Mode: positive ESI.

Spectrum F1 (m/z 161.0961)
75.027 7
75.044 6
88.022 7
91.055 5 C7H7+ (loss of C4H6O)
93.037 14
93.055 7
105.070 13 C8H9+ (loss of C3H4O)
119.086 18 C9H11+ (loss of C2H2O)
133.065 97 C9H9O+ (loss of C2H4)
133.101 15 C10H13+ (loss of CO)
138.134 4
143.086 4 C11H11+ (loss of H2O)
161.096 100 C11H13O+ (precursor)
-> The ion is C11H13O+. Eluted at 0.1 min.

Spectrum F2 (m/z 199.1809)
57.071 4
69.071 4 C5H9+
72.045 4 C3H6NO+
74.097 100 C4H12N+
83.086 6 C6H11+
100.076 33 C5H10NO+ (loss of C6H13N)
111.117 3
116.967 4
136.905 4
156.997 4
174.988 6
175.989 32
193.948 8
194.944 14
199.181 34 C11H23N2O+ (precursor)
-> Likely formula C11H22N2O ([M+H]+, ion C11H23N2O+). Likely class: Organic carbonic acids and derivatives. Eluted at 0.6 min.
Candidates for C11H22N2O [M+H]+, with the chance of each: 3-cyclohexyl-1,1-diethylurea, CCN(CC)C(=O)NC1CCCCC1 0.20 | other 0.80

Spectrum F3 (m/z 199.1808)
50.919 3
69.071 5 C5H9+
72.045 8 C3H6NO+
74.097 100 C4H12N+
83.086 9 C6H11+
100.076 33 C5H10NO+ (loss of C6H13N)
136.903 3
175.988 10
193.948 9
194.944 21
199.181 27 C11H23N2O+ (precursor)
-> Likely formula C11H22N2O ([M+H]+, ion C11H23N2O+). Likely class: Organic carbonic acids and derivatives. Eluted at 3.7 min.
Candidates for C11H22N2O [M+H]+, with the chance of each: 3-cyclohexyl-1,1-diethylurea, CCN(CC)C(=O)NC1CCCCC1 0.20 | other 0.80

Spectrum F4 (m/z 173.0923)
57.034 2
72.938 3
90.904 4
90.948 6
110.061 61 C6H8NO+ (loss of CH5NO2)
111.045 3
116.967 3
127.087 72 C6H11N2O+ (loss of CH2O2)
128.071 10 C6H10NO2+ (loss of CH3NO)
149.941 7
149.962 3
155.071 2
156.066 100 C7H10NO3+ (loss of NH3)
167.973 3
173.093 36 C7H13N2O3+ (precursor)
-> The ion is C7H13N2O3+. Likely class: Carboxylic acids and derivatives. Eluted at 5.3 min.

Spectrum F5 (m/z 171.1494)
60.058 6
70.011 6
71.897 5
72.045 84 C3H6NO+ (loss of C6H13N)
83.086 26 C6H11+ (loss of C3H8N2O)
87.862 8
89.072 100 C3H9N2O+ (loss of C6H10)
89.890 17
89.896 17
112.881 7
141.156 14
141.971 19
142.978 8
148.102 10
148.977 14
149.860 8
166.880 10
166.893 8
168.991 15
169.004 14
171.150 97 C9H19N2O+ (precursor)
-> Likely formula C9H18N2O ([M+H]+, ion C9H19N2O+). Eluted at 5.5 min.
Candidates for C9H18N2O [M+H]+, with the chance of each: 3-Cyclohexyl-1,1-dimethylurea, CN(C)C(=O)NC1CCCCC1 0.17 | other 0.83

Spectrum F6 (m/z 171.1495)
55.055 13 C4H7+
72.045 84 C3H6NO+ (loss of C6H13N)
72.943 15
82.934 6
83.086 30 C6H11+ (loss of C3H8N2O)
86.107 5
86.887 5
87.068 9
89.072 100 C3H9N2O+ (loss of C6H10)
138.147 5
141.152 9
141.971 15
142.979 8
143.816 5
147.958 6
148.096 11
148.978 17
149.866 6
165.847 11
165.988 7
167.937 21
171.150 100 C9H19N2O+ (precursor)
-> Likely formula C9H18N2O ([M+H]+, ion C9H19N2O+). Eluted at 5.9 min.
Candidates for C9H18N2O [M+H]+, with the chance of each: 3-Cyclohexyl-1,1-dimethylurea, CN(C)C(=O)NC1CCCCC1 0.24 | other 0.76

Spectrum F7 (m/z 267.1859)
57.071 8 C4H9+
85.102 7 C6H13+
166.066 36 C12H8N+
167.073 5
183.092 100 C12H11N2+ (loss of C6H12)
211.876 5
215.896 5
216.892 7
220.180 10
234.900 5
267.186 73 C18H23N2+ (precursor)
-> The ion is C18H23N2+. Eluted at 7.8 min.
Candidates for C18H22N2 [M+H]+, with the chance of each: CC(C)CC(C)N=C1C=CC(=Nc2ccccc2)C=C1 0.27 | CCC(C)C(C)N=C1C=CC(=Nc2ccccc2)C=C1 0.04 | other 0.69

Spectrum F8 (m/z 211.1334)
57.020 6
71.050 16 C4H7O+
85.019 8
93.899 7
95.086 9 C7H11+
95.860 7
111.045 28 C6H7O2+
121.119 13
123.081 100 C8H11O+ (loss of C4H8O2)
151.112 17 C10H15O+ (loss of C2H4O2)
152.167 18
152.181 39
153.091 77 C9H13O2+ (loss of C3H6O)
154.011 31
155.882 9
163.964 10
164.985 30
165.128 9 C11H17O+ (loss of CH2O2)
166.015 12
188.001 25
208.189 13
211.133 93 C12H19O3+ (precursor)
-> The ion is C12H19O3+. Eluted at 7.9 min.
Candidates for C12H18O3 [M+H]+, with the chance of each: (5,5-dimethyl-2-oxocyclohex-3-en-1-yl) butanoate, CCCC(=O)OC1CC(C)(C)C=CC1=O 0.13 | 7,7-dimethyl-6-(2-oxopropyl)-3,6-dihydro-2H-oxocin-8-one, CC(=O)CC1C=CCCOC(=O)C1(C)C 0.05 | 1-(2,2-dimethyl-1,3-dioxolan-4-yl)hept-2-yn-1-one, CCCCC#CC(=O)C1COC(C)(C)O1 0.04 | other 0.78

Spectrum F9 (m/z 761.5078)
85.089 3
95.086 8 C7H11+
100.113 100 C6H14N+
110.097 3
121.065 4 C8H9O+
123.081 8 C8H11O+
131.049 2
138.092 13 C8H12NO+
154.123 9 C9H16NO+
168.102 2
170.118 7 C9H16NO2+
186.149 4
318.170 7 C18H24NO4+
350.196 20 C19H28NO5+
472.269 18
729.480 18 C40H65N4O8+ (loss of CH4O)
-> Likely formula C41H68N4O9 ([M+H]+, ion C41H69N4O9+). Likely class: Peptidomimetics. Eluted at 9.2 min.
Candidates for C41H68N4O9 [M+H]+, with the chance of each: CCC(C)C(C(CC(=O)N1CCCC1C(OC)C(C)C(=O)OC(Cc1ccccc1)C(=O)OC)OC)N(C)C(=O)C(NC(=O)C(C(C)C)N(C)C)C(C)C (in silico) 0.16 | other 0.84

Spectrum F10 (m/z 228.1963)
55.055 18 C4H7+
57.071 6 C4H9+
60.045 7 C2H6NO+
67.055 30 C5H7+
69.071 20 C5H9+
71.050 6 C4H7O+
81.071 39 C6H9+
83.086 35 C6H11+
93.070 12 C7H9+
95.086 100 C7H11+
97.066 10 C6H9O+
97.102 24 C7H13+
109.102 56 C8H13+
119.086 12 C9H11+
123.118 10 C9H15+
133.102 14 C10H13+ (loss of C3H13NO2)
137.096 7
147.118 7 C11H15+ (loss of C2H11NO2)
151.149 7 C11H19+ (loss of C2H7NO2)
175.149 33 C13H19+ (loss of 2 H2O + NH3)
193.159 16 C13H21O+ (loss of H2O + NH3)
223.994 6
-> The ion is C13H26NO2+. Eluted at 9.4 min.

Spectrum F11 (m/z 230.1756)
55.055 2
71.086 14 C5H11+
72.082 100 C4H10N+
84.960 4
99.081 11 C6H11O+
132.102 40 C6H14NO2+ (loss of C6H10O)
170.154 5 C10H20NO+ (loss of C2H4O2)
210.923 2
219.861 4
219.882 2
-> Likely formula C12H23NO3 ([M+H]+, ion C12H24NO3+). Likely class: Carboxylic acids and derivatives. Eluted at 9.4 min.

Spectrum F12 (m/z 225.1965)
55.055 3 C4H7+
61.040 12
83.086 13 C6H11+ (*C1CCCCC1)
100.113 56 C6H14N+ (*NC1CCCCC1)
143.118 15 C7H15N2O+ (*NC(=O)NC1CCCCC1)
225.197 100 C13H25N2O+ (precursor)
-> Dicyclohexylurea, O=C(NC1CCCCC1)NC1CCCCC1; C13H24N2O, [M+H]+. No standard was run. Likely class: Organic carbonic acids and derivatives. Eluted at 9.8 min.
Candidates for C13H24N2O [M+H]+, with the chance of each: Dicyclohexylurea, O=C(NC1CCCCC1)NC1CCCCC1 1.00 | other 0.00

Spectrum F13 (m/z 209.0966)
141.070 2
153.070 3 C12H9+ (loss of C3H4O)
165.070 12 C13H9+ (loss of C2H4O)
166.078 57 C13H10+•
179.086 4 C14H11+ (loss of CH2O)
181.102 40 C14H13+ (loss of CO)
185.928 4
194.073 2
203.939 16
209.097 100 C15H13O+ (precursor)
-> The ion is C15H13O+. Eluted at 10.9 min.

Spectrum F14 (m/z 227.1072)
55.055 25 C4H7+
69.034 23 C4H5O+
87.045 14 C4H7O2+
91.055 5 C7H7+
105.070 2
141.071 4
141.091 21
155.086 8 C12H11+ (loss of C3H4O2)
166.079 2
167.086 4 C13H11+ (loss of C2H4O2)
168.094 47 C13H12+•
181.102 6 C14H13+ (loss of CH2O2)
183.117 100 C14H15+ (loss of CO2)
203.938 5
209.096 5 C15H13O+ (loss of H2O)
224.039 2
227.106 6 C15H15O2+ (precursor)
-> The ion is C15H15O2+. Eluted at 11.2 min.

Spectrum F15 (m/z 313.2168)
69.071 24 C5H9+
95.086 15 C7H11+
109.065 6 C7H9O+
115.076 30 C6H11O2+
131.085 11 C10H11+
143.086 7 C11H11+
147.117 84 C11H15+
157.101 19 C12H13+
169.102 63 C13H13+
171.117 28 C13H15+
173.133 29 C13H17+
183.117 18 C14H15+
185.133 21 C14H17+
187.148 12 C14H19+
197.132 23 C15H17+
199.149 8 C15H19+
211.149 74 C16H19+
224.048 6
225.164 77 C17H21+ (loss of C4H8O2)
267.211 100 C20H27+ (loss of CH2O2)
295.205 5
313.216 14 C21H29O2+ (precursor)
-> The ion is C21H29O2+. Likely class: Prenol lipids. Eluted at 11.2 min.

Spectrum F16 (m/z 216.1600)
71.086 25 C5H11+
72.082 100 C4H10N+
90.948 2
99.081 13 C6H11O+
118.087 52 C5H12NO2+ (loss of C6H10O)
164.967 10
166.946 7
167.055 4
184.957 6
192.962 16
210.973 11
-> Likely formula C11H21NO3 ([M+H]+, ion C11H22NO3+). Likely class: Carboxylic acids and derivatives. Eluted at 11.4 min.

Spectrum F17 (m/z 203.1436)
69.071 40 C5H9+
81.071 13 C6H9+
93.071 10 C7H9+
95.050 27 C6H7O+
95.086 14 C7H11+
97.065 12 C6H9O+
105.070 24 C8H9+ (loss of C6H10O)
107.086 15 C8H11+ (loss of C6H8O)
109.065 10 C7H9O+ (loss of C7H10)
119.086 24 C9H11+ (loss of C5H8O)
121.102 9 C9H13+ (loss of C5H6O)
131.086 10 C10H11+ (loss of C4H8O)
133.102 12 C10H13+ (loss of C4H6O)
143.086 20 C11H11+ (loss of C3H8O)
145.102 21 C11H13+ (loss of C3H6O)
157.101 40 C12H13+ (loss of C2H6O)
159.117 31 C12H15+ (loss of C2H4O)
161.097 14 C11H13O+ (loss of C3H6)
170.110 17 C13H14+•
175.149 11 C13H19+ (loss of CO)
185.133 29 C14H17+ (loss of H2O)
203.144 100 C14H19O+ (precursor)
-> The ion is C14H19O+. Eluted at 11.4 min.

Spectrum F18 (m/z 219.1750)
55.055 3 C4H7+
57.071 6 C4H9+
66.075 3
91.127 3
95.086 4 C7H11+
107.086 4 C8H11+
121.066 4 C8H9O+ (loss of C7H14)
121.102 6 C9H13+ (loss of C6H10O)
123.024 7
149.133 3 C11H17+ (loss of C4H6O)
159.118 4 C12H15+ (loss of C3H8O)
162.994 4
163.148 4 C12H19+ (loss of C3H4O)
175.005 3
181.004 5
203.144 19 C14H19O+ (loss of CH4)
208.884 5
219.175 100 C15H23O+ (precursor)
-> The ion is C15H23O+. Eluted at 11.5 min.
Candidates for C15H22O [M+H]+, with the chance of each: beta-Sinensal, C=CC(=C)CCC=C(C)CCC=C(C)C=O 0.28 | other 0.72

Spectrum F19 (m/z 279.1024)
81.071 2
95.086 2
105.034 2
145.029 3
165.070 4
167.086 67 C13H11+
177.071 8 C14H9+
178.078 10 C14H10+•
179.086 15 C14H11+
194.073 3
195.081 66 C14H11O+ (loss of C4H4O2)
205.065 5 C15H9O+ (loss of C3H6O2)
205.078 4
219.058 4
223.076 100 C15H11O2+ (loss of C3H4O)
233.061 14 C16H9O2+ (loss of C2H6O)
251.071 28 C16H11O3+ (loss of C2H4)
-> The ion is C18H15O3+. Eluted at 11.6 min.

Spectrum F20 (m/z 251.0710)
59.050 10
81.070 3
105.034 7 C7H5O+
115.960 4
133.970 10
145.029 5 C9H5O2+
152.062 4
153.070 4
165.070 7 C13H9+ (loss of C3H2O3)
167.086 100 C13H11+ (loss of C3O3)
177.070 15 C14H9+ (loss of C2H2O3)
178.078 17 C14H10+•
179.086 18 C14H11+ (loss of C2O3)
181.065 4
194.073 7
195.060 3
195.081 79 C14H11O+ (loss of C2O2)
205.064 7 C15H9O+ (loss of CH2O2)
205.078 6
223.076 67 C15H11O2+ (loss of CO)
233.061 8 C16H9O2+ (loss of H2O)
251.071 4 C16H11O3+ (precursor)
-> The ion is C16H11O3+. Eluted at 11.6 min.

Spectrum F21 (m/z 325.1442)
86.975 2
91.054 3
105.034 4 C7H5O+
117.070 4
129.070 10 C10H9+
138.062 3
145.029 4 C9H5O2+
167.086 57 C13H11+
177.070 6 C14H9+
178.078 11 C14H10+•
179.086 29 C14H11+
194.073 4
195.081 56 C14H11O+
205.065 33 C15H9O+
223.051 5
223.076 100 C15H11O2+
233.060 59
250.127 2
251.070 27 C16H11O3+ (loss of C4H10O)
251.106 28 C17H15O2+ (loss of C3H6O2)
281.098 2
-> Likely formula C20H20O4 ([M+H]+, ion C20H21O4+). Eluted at 11.7 min.
Candidates for C20H20O4 [M+H]+, with the chance of each: diethyl (E)-2,3-diphenylbut-2-enedioate, CCOC(=O)C(=C(C(=O)OCC)c1ccccc1)c1ccccc1 0.34 | other 0.66

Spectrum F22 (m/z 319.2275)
69.071 9 C5H9+
81.071 6 C6H9+
83.086 6 C6H11+
95.086 11 C7H11+
109.102 14 C8H13+
139.075 6 C8H11O2+
147.117 15 C11H15+
149.097 17 C10H13O+
155.060 9
165.128 21 C11H17O+
171.118 7
191.144 17 C13H19O+
199.149 8 C15H19+
217.160 14 C15H21O+
226.893 6
245.226 6
255.211 31 C19H27+ (loss of CH2O2 + H2O)
273.222 15 C19H29O+ (loss of CH2O2)
301.215 8
302.821 8
314.821 9
319.227 100 C20H31O3+ (precursor)
-> The ion is C20H31O3+. Likely class: Prenol lipids. Eluted at 11.7 min.

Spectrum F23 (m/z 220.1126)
57.070 3
92.050 28 C6H6N+
115.055 4 C9H7+
128.062 7 C10H8+•
130.945 3
142.065 12 C10H8N+ (loss of C6H6)
143.074 5 C10H9N+•
168.797 3
203.085 3 C16H11+ (loss of NH3)
205.159 13
220.113 100 C16H14N+ (precursor)
-> Likely formula C16H13N ([M+H]+, ion C16H14N+). Likely class: Naphthalenes. Eluted at 11.8 min.

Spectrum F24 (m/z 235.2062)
55.055 22 C4H7+
57.071 100 C4H9+
67.055 26 C5H7+
69.071 51 C5H9+
81.071 59 C6H9+
83.086 26 C6H11+
93.070 35 C7H9+
95.086 60 C7H11+
97.101 25 C7H13+
109.102 47 C8H13+
121.102 42 C9H13+
123.117 26 C9H15+
133.101 29 C10H13+
135.117 22 C10H15+
137.096 35 C9H13O+ (loss of C7H14)
147.117 36 C11H15+ (loss of C5H12O)
161.133 29 C12H17+ (loss of C4H10O)
179.107 91
193.932 23
217.195 68 C16H25+ (loss of H2O)
217.783 62
235.206 66 C16H27O+ (precursor)
-> The ion is C16H27O+. Eluted at 11.9 min.

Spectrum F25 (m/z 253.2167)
55.055 12 C4H7+
57.071 39 C4H9+
67.055 17 C5H7+
69.071 24 C5H9+
71.050 50 C4H7O+
71.086 23 C5H11+
81.071 33 C6H9+
83.086 23 C6H11+
85.065 5 C5H9O+
85.102 12 C6H13+
95.086 52 C7H11+
97.066 4 C6H9O+
97.102 12 C7H13+
109.102 25 C8H13+
111.117 5 C8H15+
123.117 10 C9H15+
133.101 4 C10H13+
141.055 9
179.107 5
197.117 11
224.022 5
225.222 100 C15H29O+ (loss of CO)
-> The ion is C16H29O2+. Likely class: Fatty Acyls. Eluted at 12.0 min.

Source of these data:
Acquired on: Q Exactive HF
Run type: standard
Project: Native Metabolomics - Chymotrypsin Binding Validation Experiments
